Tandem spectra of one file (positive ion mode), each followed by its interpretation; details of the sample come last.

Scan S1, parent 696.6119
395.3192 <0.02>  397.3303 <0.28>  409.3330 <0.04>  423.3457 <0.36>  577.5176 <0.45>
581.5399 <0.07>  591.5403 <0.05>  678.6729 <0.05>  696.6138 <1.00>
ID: Ion C42H82NO6+, likely [M+NH4]+ of C42H78O6; structure open. Class: Glycerolipids. Confidence 0.98. RT = 9.0 min.
Fragment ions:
  397.3303 C24H45O4+
  409.3330 C25H45O4+
  423.3457 C26H47O4+
  577.5176 C37H69O4+
  696.6138 precursor

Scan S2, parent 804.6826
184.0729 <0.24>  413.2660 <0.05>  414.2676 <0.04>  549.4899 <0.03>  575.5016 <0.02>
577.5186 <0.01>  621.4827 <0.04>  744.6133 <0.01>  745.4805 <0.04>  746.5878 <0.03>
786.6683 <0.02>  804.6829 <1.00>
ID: ether phosphatidylcholine; PC O-38:0; C46H94NO7P; [M+H]+. RT = 9.1 min.
Fragment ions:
  184.0729 C5H15NO4P+
  621.4827 C34H70O7P+
  786.6683 C46H93NO6P+ loss of H2O
  804.6829 precursor

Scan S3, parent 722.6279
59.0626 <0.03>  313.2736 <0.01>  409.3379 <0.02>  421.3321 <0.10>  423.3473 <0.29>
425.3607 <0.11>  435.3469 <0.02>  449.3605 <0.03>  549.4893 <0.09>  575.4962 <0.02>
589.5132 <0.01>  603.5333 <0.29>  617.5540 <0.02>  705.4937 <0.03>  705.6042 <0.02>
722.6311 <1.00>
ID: triacylglycerol; TG 41:2; C44H80O6; [M+NH4]+. Sum composition; the individual chains are not resolved. RT = 9.1 min.
Fragment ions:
  313.2736 C19H37O3+
  421.3321 C26H45O4+
  423.3473 C26H47O4+
  425.3607 C26H49O4+
  435.3469 C27H47O4+
  449.3605 C28H49O4+
  549.4893 C35H65O4+
  603.5333 C39H71O4+
  705.6042 C44H81O6+ loss of NH3
  722.6311 precursor

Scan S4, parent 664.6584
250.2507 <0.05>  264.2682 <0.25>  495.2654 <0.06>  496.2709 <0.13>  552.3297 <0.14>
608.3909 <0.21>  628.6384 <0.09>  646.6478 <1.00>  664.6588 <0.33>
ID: Ion C43H86NO3+, likely [M+H]+ of C43H85NO3; structure open. Class: Sphingolipids. Confidence 0.98. RT = 9.1 min.
Fragment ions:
  264.2682 C18H34N+
  628.6384 C43H82NO+ loss of 2 H2O
  646.6478 C43H84NO2+ loss of H2O
  664.6588 precursor

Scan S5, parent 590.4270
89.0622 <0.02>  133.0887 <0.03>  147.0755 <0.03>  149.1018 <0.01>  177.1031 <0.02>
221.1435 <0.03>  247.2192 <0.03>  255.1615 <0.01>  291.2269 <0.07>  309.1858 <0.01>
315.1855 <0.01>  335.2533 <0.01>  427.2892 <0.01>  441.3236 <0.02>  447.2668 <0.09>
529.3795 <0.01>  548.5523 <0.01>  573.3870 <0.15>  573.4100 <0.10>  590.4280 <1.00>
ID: Unassigned. RT = 9.2 min

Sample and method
Organism or sample type: Mus musculus
Genotype: wild type
Material: tibialis anterior skeletal muscle
Method: positive mode
Data set: Metabolomics Workbench ST000753 - GNPS - Comparison of the metabolome and lipidome of wild type and mdx/mTR mice
